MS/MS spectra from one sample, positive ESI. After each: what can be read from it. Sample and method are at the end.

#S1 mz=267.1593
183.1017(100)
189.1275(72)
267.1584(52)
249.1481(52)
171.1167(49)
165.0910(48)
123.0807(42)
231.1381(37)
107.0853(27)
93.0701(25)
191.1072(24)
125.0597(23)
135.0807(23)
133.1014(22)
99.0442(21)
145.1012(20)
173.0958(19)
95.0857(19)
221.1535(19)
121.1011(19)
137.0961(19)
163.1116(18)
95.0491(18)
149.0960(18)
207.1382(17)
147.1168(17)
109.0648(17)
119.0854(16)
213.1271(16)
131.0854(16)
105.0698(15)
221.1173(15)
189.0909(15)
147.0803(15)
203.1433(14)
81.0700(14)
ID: Composition C15H23O4+; not identified further. Confidence 1.00. Elutes at 6.8 min.
Peak assignments: m/z 81.0700 C6H9+ | m/z 93.0701 C7H9+ | m/z 95.0491 C6H7O+ | m/z 95.0857 C7H11+ | m/z 99.0442 C5H7O2+ | m/z 105.0698 C8H9+ | m/z 107.0853 C8H11+ | m/z 109.0648 C7H9O+ | m/z 119.0854 C9H11+ | m/z 121.1011 C9H13+ | m/z 123.0807 C8H11O+ | m/z 125.0597 C7H9O2+ | m/z 131.0854 C10H11+ | m/z 133.1014 C10H13+ | m/z 135.0807 C9H11O+ | m/z 137.0961 C9H13O+ | m/z 145.1012 C11H13+ | m/z 147.0803 C10H11O+ | m/z 147.1168 C11H15+ | m/z 149.0960 C10H13O+ | m/z 163.1116 C11H15O+ | m/z 165.0910 C10H13O2+ | m/z 171.1167 C13H15+ | m/z 173.0958 C12H13O+ | m/z 183.1017 C10H15O3+ | m/z 189.0909 C12H13O2+ | m/z 189.1275 C13H17O+ | m/z 191.1072 C12H15O2+ | m/z 203.1433 C14H19O+ | m/z 207.1382 C13H19O2+ | m/z 213.1271 C15H17O+ | m/z 221.1173 C13H17O3+ | m/z 221.1535 C14H21O2+ | m/z 231.1381 C15H19O2+ | m/z 249.1481 C15H21O3+ | m/z 267.1584 precursor

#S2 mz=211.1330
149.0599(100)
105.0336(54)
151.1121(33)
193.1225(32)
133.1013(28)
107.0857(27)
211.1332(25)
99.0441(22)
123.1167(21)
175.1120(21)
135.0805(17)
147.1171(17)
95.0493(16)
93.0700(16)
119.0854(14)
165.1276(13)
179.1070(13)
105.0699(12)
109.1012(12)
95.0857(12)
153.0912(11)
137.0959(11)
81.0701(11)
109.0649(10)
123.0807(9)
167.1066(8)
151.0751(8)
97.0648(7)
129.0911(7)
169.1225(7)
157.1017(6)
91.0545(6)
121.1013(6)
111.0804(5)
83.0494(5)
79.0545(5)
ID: Composition C12H19O3+; not identified further. Confidence 1.00. Elutes at 6.8 min.
Peak assignments: m/z 79.0545 C6H7+ | m/z 81.0701 C6H9+ | m/z 83.0494 C5H7O+ | m/z 91.0545 C7H7+ | m/z 93.0700 C7H9+ | m/z 95.0493 C6H7O+ | m/z 95.0857 C7H11+ | m/z 97.0648 C6H9O+ | m/z 99.0441 C5H7O2+ | m/z 105.0336 C7H5O+ | m/z 105.0699 C8H9+ | m/z 107.0857 C8H11+ | m/z 109.0649 C7H9O+ | m/z 109.1012 C8H13+ | m/z 111.0804 C7H11O+ | m/z 119.0854 C9H11+ | m/z 121.1013 C9H13+ | m/z 123.0807 C8H11O+ | m/z 123.1167 C9H15+ | m/z 129.0911 C7H13O2+ | m/z 133.1013 C10H13+ | m/z 135.0805 C9H11O+ | m/z 137.0959 C9H13O+ | m/z 147.1171 C11H15+ | m/z 149.0599 C9H9O2+ | m/z 151.0751 C9H11O2+ | m/z 151.1121 C10H15O+ | m/z 153.0912 C9H13O2+ | m/z 157.1017 C12H13+ | m/z 165.1276 C11H17O+ | m/z 167.1066 C10H15O2+ | m/z 169.1225 C10H17O2+ | m/z 175.1120 C12H15O+ | m/z 179.1070 C11H15O2+ | m/z 193.1225 C12H17O2+ | m/z 211.1332 precursor

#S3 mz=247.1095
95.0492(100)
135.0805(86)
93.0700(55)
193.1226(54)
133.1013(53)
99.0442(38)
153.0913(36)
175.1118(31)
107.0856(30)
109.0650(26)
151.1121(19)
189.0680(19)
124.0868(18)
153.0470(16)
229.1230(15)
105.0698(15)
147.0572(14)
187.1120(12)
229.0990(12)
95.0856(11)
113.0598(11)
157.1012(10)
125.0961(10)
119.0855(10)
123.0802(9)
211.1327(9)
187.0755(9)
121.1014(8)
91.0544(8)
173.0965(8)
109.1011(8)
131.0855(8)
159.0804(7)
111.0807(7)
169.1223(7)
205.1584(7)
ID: Composition C13H20KO2+; not identified further. This ion alone may not settle the call. Confidence 0.92. Elutes at 6.9 min.
Peak assignments: m/z 91.0544 C7H7+ | m/z 93.0700 C7H9+ | m/z 95.0492 C6H7O+ | m/z 95.0856 C7H11+ | m/z 99.0442 C5H7O2+ | m/z 105.0698 C8H9+ | m/z 107.0856 C8H11+ | m/z 109.0650 C7H9O+ | m/z 109.1011 C8H13+ | m/z 111.0807 C7H11O+ | m/z 113.0598 C6H9O2+ | m/z 119.0855 C9H11+ | m/z 121.1014 C9H13+ | m/z 123.0802 C8H11O+ | m/z 125.0961 C8H13O+ | m/z 131.0855 C10H11+ | m/z 133.1013 C10H13+ | m/z 135.0805 C9H11O+ | m/z 147.0572 C8H12K+ | m/z 151.1121 C10H15O+ | m/z 153.0913 C9H13O2+ | m/z 157.1012 C12H13+ | m/z 169.1223 C10H17O2+ | m/z 175.1118 C12H15O+ | m/z 189.0680 C10H14KO+ | m/z 193.1226 C12H17O2+ | m/z 229.0990 C13H18KO+

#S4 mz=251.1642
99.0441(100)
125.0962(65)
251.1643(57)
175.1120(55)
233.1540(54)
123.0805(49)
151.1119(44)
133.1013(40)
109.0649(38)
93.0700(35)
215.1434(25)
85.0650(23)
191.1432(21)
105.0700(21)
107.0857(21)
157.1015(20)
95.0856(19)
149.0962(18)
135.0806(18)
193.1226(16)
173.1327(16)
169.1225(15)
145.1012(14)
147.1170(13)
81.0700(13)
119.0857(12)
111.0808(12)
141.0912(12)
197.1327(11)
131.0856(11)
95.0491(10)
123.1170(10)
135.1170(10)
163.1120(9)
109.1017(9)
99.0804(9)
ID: Composition C15H23O3+; not identified further. Confidence 1.00. Elutes at 6.9 min.
Peak assignments: m/z 81.0700 C6H9+ | m/z 85.0650 C5H9O+ | m/z 93.0700 C7H9+ | m/z 95.0491 C6H7O+ | m/z 95.0856 C7H11+ | m/z 99.0441 C5H7O2+ | m/z 99.0804 C6H11O+ | m/z 105.0700 C8H9+ | m/z 107.0857 C8H11+ | m/z 109.0649 C7H9O+ | m/z 109.1017 C8H13+ | m/z 111.0808 C7H11O+ | m/z 119.0857 C9H11+ | m/z 123.0805 C8H11O+ | m/z 123.1170 C9H15+ | m/z 125.0962 C8H13O+ | m/z 131.0856 C10H11+ | m/z 133.1013 C10H13+ | m/z 135.0806 C9H11O+ | m/z 135.1170 C10H15+ | m/z 141.0912 C8H13O2+ | m/z 145.1012 C11H13+ | m/z 147.1170 C11H15+ | m/z 149.0962 C10H13O+ | m/z 151.1119 C10H15O+ | m/z 157.1015 C12H13+ | m/z 163.1120 C11H15O+ | m/z 169.1225 C10H17O2+ | m/z 173.1327 C13H17+ | m/z 175.1120 C12H15O+ | m/z 191.1432 C13H19O+ | m/z 193.1226 C12H17O2+ | m/z 197.1327 C15H17+ | m/z 215.1434 C15H19O+ | m/z 233.1540 C15H21O2+ | m/z 251.1643 precursor

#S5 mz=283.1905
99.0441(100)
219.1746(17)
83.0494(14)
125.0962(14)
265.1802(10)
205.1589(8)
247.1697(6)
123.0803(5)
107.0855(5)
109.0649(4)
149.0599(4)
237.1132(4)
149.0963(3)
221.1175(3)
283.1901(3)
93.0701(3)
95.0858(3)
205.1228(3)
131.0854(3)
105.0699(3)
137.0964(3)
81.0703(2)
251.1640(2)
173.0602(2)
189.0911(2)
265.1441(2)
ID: C16H27O4+; most likely C16H26O4 as [M+H]+. No structure assigned. Confidence 0.93. Elutes at 6.9 min.
Peak assignments: m/z 83.0494 C5H7O+ | m/z 99.0441 C5H7O2+ | m/z 107.0855 C8H11+ | m/z 109.0649 C7H9O+ | m/z 123.0803 C8H11O+ | m/z 125.0962 C8H13O+ | m/z 149.0599 C9H9O2+ | m/z 205.1589 C14H21O+ | m/z 219.1746 C15H23O+ | m/z 247.1697 C16H23O2+ | m/z 265.1802 C16H25O3+ | m/z 283.1901 precursor

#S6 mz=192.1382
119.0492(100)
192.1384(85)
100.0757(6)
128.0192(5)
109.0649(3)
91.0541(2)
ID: Composition C12H18NO+; not identified further. Likely class: Benzene and substituted derivatives. Confidence 1.00. Elutes at 6.9 min.
Peak assignments: m/z 100.0757 C5H10NO+ | m/z 119.0492 C8H7O+ | m/z 192.1384 precursor

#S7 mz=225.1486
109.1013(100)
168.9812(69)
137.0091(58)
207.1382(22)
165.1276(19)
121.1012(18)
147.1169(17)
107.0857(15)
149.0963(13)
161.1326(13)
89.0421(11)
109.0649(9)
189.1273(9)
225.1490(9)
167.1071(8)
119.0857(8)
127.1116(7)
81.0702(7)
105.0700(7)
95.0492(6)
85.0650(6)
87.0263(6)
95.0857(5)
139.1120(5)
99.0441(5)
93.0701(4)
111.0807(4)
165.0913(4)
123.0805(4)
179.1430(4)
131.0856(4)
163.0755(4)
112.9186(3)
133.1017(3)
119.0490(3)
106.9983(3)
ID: C13H21O3+; most likely C13H20O3 as [M+H]+. No structure assigned. Confidence 0.90. Elutes at 6.9 min.
Peak assignments: m/z 81.0702 C6H9+ | m/z 85.0650 C5H9O+ | m/z 93.0701 C7H9+ | m/z 95.0492 C6H7O+ | m/z 95.0857 C7H11+ | m/z 99.0441 C5H7O2+ | m/z 105.0700 C8H9+ | m/z 107.0857 C8H11+ | m/z 109.0649 C7H9O+ | m/z 109.1013 C8H13+ | m/z 111.0807 C7H11O+ | m/z 119.0857 C9H11+ | m/z 121.1012 C9H13+ | m/z 123.0805 C8H11O+ | m/z 127.1116 C8H15O+ | m/z 131.0856 C10H11+ | m/z 139.1120 C9H15O+ | m/z 147.1169 C11H15+ | m/z 149.0963 C10H13O+ | m/z 161.1326 C12H17+ | m/z 165.0913 C10H13O2+ | m/z 165.1276 C11H17O+ | m/z 167.1071 C10H15O2+ | m/z 179.1430 C12H19O+ | m/z 189.1273 C13H17O+ | m/z 207.1382 C13H19O2+ | m/z 225.1490 precursor

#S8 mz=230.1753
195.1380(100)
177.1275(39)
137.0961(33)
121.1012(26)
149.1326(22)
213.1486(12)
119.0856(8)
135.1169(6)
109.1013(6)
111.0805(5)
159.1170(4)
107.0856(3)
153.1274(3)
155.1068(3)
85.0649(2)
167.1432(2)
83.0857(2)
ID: C12H24NO3+; most likely C12H20O3 as [M+NH4]+. No structure assigned. Likely class: Lactones. Confidence 0.97. Elutes at 7.0 min.
Peak assignments: m/z 109.1013 C8H13+ | m/z 111.0805 C7H11O+ | m/z 119.0856 C9H11+ | m/z 121.1012 C9H13+ | m/z 135.1169 C10H15+ | m/z 137.0961 C9H13O+ | m/z 149.1326 C11H17+ | m/z 177.1275 C12H17O+ | m/z 195.1380 C12H19O2+ | m/z 213.1486 C12H21O3+

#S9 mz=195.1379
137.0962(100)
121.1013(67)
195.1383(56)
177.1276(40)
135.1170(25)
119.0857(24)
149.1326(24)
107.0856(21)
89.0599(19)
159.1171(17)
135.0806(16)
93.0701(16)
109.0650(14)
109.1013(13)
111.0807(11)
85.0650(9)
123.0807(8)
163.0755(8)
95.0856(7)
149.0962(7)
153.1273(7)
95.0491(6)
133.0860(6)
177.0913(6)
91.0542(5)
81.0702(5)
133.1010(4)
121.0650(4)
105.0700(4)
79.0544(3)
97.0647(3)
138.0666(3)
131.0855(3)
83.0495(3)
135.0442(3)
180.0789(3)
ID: Composition C12H19O2+; not identified further. Confidence 1.00. Elutes at 7.0 min.
Peak assignments: m/z 81.0702 C6H9+ | m/z 85.0650 C5H9O+ | m/z 91.0542 C7H7+ | m/z 93.0701 C7H9+ | m/z 95.0491 C6H7O+ | m/z 95.0856 C7H11+ | m/z 107.0856 C8H11+ | m/z 109.0650 C7H9O+ | m/z 109.1013 C8H13+ | m/z 111.0807 C7H11O+ | m/z 119.0857 C9H11+ | m/z 121.1013 C9H13+ | m/z 123.0807 C8H11O+ | m/z 133.1010 C10H13+ | m/z 135.0806 C9H11O+ | m/z 135.1170 C10H15+ | m/z 137.0962 C9H13O+ | m/z 149.0962 C10H13O+ | m/z 149.1326 C11H17+ | m/z 153.1273 C10H17O+ | m/z 159.1171 C12H15+ | m/z 177.1276 C12H17O+ | m/z 195.1383 precursor

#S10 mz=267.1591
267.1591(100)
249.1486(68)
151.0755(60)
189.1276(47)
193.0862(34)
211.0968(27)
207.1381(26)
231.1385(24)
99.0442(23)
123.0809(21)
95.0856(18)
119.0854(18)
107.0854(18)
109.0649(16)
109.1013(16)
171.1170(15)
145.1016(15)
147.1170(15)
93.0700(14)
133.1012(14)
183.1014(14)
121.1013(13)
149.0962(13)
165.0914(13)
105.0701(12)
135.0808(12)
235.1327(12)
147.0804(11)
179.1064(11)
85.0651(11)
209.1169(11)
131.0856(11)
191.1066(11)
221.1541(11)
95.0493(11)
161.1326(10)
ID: Composition C15H23O4+; not identified further. Confidence 1.00. Elutes at 7.0 min.
Peak assignments: m/z 85.0651 C5H9O+ | m/z 93.0700 C7H9+ | m/z 95.0493 C6H7O+ | m/z 95.0856 C7H11+ | m/z 99.0442 C5H7O2+ | m/z 105.0701 C8H9+ | m/z 107.0854 C8H11+ | m/z 109.0649 C7H9O+ | m/z 109.1013 C8H13+ | m/z 119.0854 C9H11+ | m/z 121.1013 C9H13+ | m/z 123.0809 C8H11O+ | m/z 131.0856 C10H11+ | m/z 133.1012 C10H13+ | m/z 135.0808 C9H11O+ | m/z 145.1016 C11H13+ | m/z 147.0804 C10H11O+ | m/z 147.1170 C11H15+ | m/z 149.0962 C10H13O+ | m/z 151.0755 C9H11O2+ | m/z 161.1326 C12H17+ | m/z 165.0914 C10H13O2+ | m/z 171.1170 C13H15+ | m/z 179.1064 C11H15O2+ | m/z 183.1014 C10H15O3+ | m/z 189.1276 C13H17O+ | m/z 191.1066 C12H15O2+ | m/z 193.0862 C11H13O3+ | m/z 207.1381 C13H19O2+ | m/z 209.1169 C12H17O3+ | m/z 211.0968 C11H15O4+ | m/z 221.1541 C14H21O2+ | m/z 231.1385 C15H19O2+ | m/z 235.1327 C14H19O3+ | m/z 249.1486 C15H21O3+ | m/z 267.1591 precursor

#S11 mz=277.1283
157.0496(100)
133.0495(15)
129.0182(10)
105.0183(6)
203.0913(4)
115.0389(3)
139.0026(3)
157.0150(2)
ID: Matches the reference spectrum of Triethyl citrate. Formula C12H20O7, ion [M+H]+, structure CCOC(=O)CC(O)(CC(=O)OCC)C(=O)OCC. (Organic acids and derivatives > Carboxylic acids and derivatives). Elutes at 7.0 min.
Peak assignments: m/z 105.0183 C3H5O4+ | m/z 115.0389 C5H7O3+ | m/z 129.0182 C5H5O4+ | m/z 133.0495 C5H9O4+ | m/z 157.0496 C7H9O4+ | m/z 203.0913 C9H15O5+

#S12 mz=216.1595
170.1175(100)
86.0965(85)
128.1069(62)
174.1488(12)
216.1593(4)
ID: Ethyl 3-(N-butylacetamido)propionate, CCCCN(CCC(=O)OCC)C(C)=O; C11H21NO3, [M+H]+. No standard was run. Likely class: Carboxylic acids and derivatives. Confidence 0.96. Elutes at 7.0 min.
Peak assignments: m/z 86.0965 C5H12N+ | m/z 128.1069 C7H14NO+ from *CN(CCCC)C(C)=O | m/z 170.1175 C9H16NO2+ | m/z 174.1488 C9H20NO2+ | m/z 216.1593 precursor
Candidates for C11H21NO3 [M+H]+, with the chance of each: Ethyl 3-(N-butylacetamido)propionate, CCCCN(CCC(=O)OCC)C(C)=O: 0.96 | something else: 0.04

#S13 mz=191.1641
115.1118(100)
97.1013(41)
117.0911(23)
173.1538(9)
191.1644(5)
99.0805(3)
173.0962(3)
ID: C10H23O3+; most likely C10H22O3 as [M+H]+. No structure assigned. Likely class: Organooxygen compounds. Confidence 0.99. Elutes at 7.0 min.
Peak assignments: m/z 97.1013 C7H13+ | m/z 115.1118 C7H15O+ | m/z 117.0911 C6H13O2+ | m/z 173.1538 C10H21O2+ | m/z 191.1644 precursor
Candidates for C10H22O3 [M+H]+, with the chance of each: 1-(1-butoxypropan-2-yloxy)propan-2-ol, CCCCOCC(C)OCC(C)O: 0.22 | something else: 0.78

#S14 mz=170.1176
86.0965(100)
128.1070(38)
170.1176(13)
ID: Composition C9H16NO2+; not identified further. May be an in-source fragment. Confidence 0.99. Elutes at 7.0 min.
Peak assignments: m/z 86.0965 C5H12N+ | m/z 128.1070 C7H14NO+ | m/z 170.1176 precursor

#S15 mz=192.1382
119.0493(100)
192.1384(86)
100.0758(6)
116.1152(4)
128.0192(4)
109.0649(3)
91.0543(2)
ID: Composition C12H18NO+; not identified further. Likely class: Benzene and substituted derivatives. Confidence 1.00. Elutes at 7.0 min.
Peak assignments: m/z 100.0758 C5H10NO+ | m/z 119.0493 C8H7O+ | m/z 192.1384 precursor

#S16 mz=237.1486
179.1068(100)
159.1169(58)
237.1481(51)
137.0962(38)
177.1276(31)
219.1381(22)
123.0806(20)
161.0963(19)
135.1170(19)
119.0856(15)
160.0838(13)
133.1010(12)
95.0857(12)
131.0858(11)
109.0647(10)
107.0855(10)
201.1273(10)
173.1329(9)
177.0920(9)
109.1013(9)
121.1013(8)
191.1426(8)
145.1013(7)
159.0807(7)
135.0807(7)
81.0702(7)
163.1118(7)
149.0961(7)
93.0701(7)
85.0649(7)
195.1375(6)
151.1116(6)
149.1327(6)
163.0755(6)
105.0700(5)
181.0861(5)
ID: C14H21O3+; most likely C14H20O3 as [M+H]+. No structure assigned. Confidence 0.86. Elutes at 7.1 min.
Peak assignments: m/z 81.0702 C6H9+ | m/z 85.0649 C5H9O+ | m/z 93.0701 C7H9+ | m/z 95.0857 C7H11+ | m/z 105.0700 C8H9+ | m/z 107.0855 C8H11+ | m/z 109.0647 C7H9O+ | m/z 109.1013 C8H13+ | m/z 119.0856 C9H11+ | m/z 121.1013 C9H13+ | m/z 123.0806 C8H11O+ | m/z 131.0858 C10H11+ | m/z 133.1010 C10H13+ | m/z 135.0807 C9H11O+ | m/z 135.1170 C10H15+ | m/z 137.0962 C9H13O+ | m/z 145.1013 C11H13+ | m/z 149.0961 C10H13O+ | m/z 149.1327 C11H17+ | m/z 151.1116 C10H15O+ | m/z 159.0807 C11H11O+ | m/z 159.1169 C12H15+ | m/z 161.0963 C11H13O+ | m/z 163.0755 C10H11O2+ | m/z 163.1118 C11H15O+ | m/z 173.1329 C13H17+ | m/z 177.0920 C11H13O2+ | m/z 177.1276 C12H17O+ | m/z 179.1068 C11H15O2+ | m/z 181.0861 C10H13O3+ | m/z 191.1426 C13H19O+ | m/z 195.1375 C12H19O2+ | m/z 201.1273 C14H17O+ | m/z 219.1381 C14H19O2+ | m/z 237.1481 precursor
Candidates for C14H20O3 [M+H]+, with the chance of each: CC(=O)C=C(C)C12OOC(C=C1C)CC2(C)C: 0.22 | CC(=O)C=C(C)C12OC1(C)C1OC1CC2(C)C: 0.07 | CC(=O)C=CC12OC1(C)C1(CCC2(C)C)CO1: 0.05 | something else: 0.66

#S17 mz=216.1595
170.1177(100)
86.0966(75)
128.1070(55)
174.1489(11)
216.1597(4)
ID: Ethyl 3-(N-butylacetamido)propionate, CCCCN(CCC(=O)OCC)C(C)=O; C11H21NO3, [M+H]+. No standard was run. Likely class: Carboxylic acids and derivatives. Confidence 0.96. Elutes at 7.1 min.
Peak assignments: m/z 86.0966 C5H12N+ | m/z 128.1070 C7H14NO+ from *CN(CCCC)C(C)=O | m/z 170.1177 C9H16NO2+ | m/z 174.1489 C9H20NO2+ | m/z 216.1597 precursor
Candidates for C11H21NO3 [M+H]+, with the chance of each: Ethyl 3-(N-butylacetamido)propionate, CCCCN(CCC(=O)OCC)C(C)=O: 0.96 | something else: 0.04

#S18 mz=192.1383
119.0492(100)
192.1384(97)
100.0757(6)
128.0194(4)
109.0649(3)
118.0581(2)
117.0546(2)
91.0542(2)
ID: Composition C12H18NO+; not identified further. Likely class: Benzene and substituted derivatives. Confidence 1.00. Elutes at 7.2 min.
Peak assignments: m/z 100.0757 C5H10NO+ | m/z 119.0492 C8H7O+ | m/z 192.1384 precursor

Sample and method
Source given for the study: environmental samples
Mass spectrometer: Q Exactive
Sample: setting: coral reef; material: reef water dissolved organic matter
Study: Moorea2021 Diel PearlJam Recharge
MassIVE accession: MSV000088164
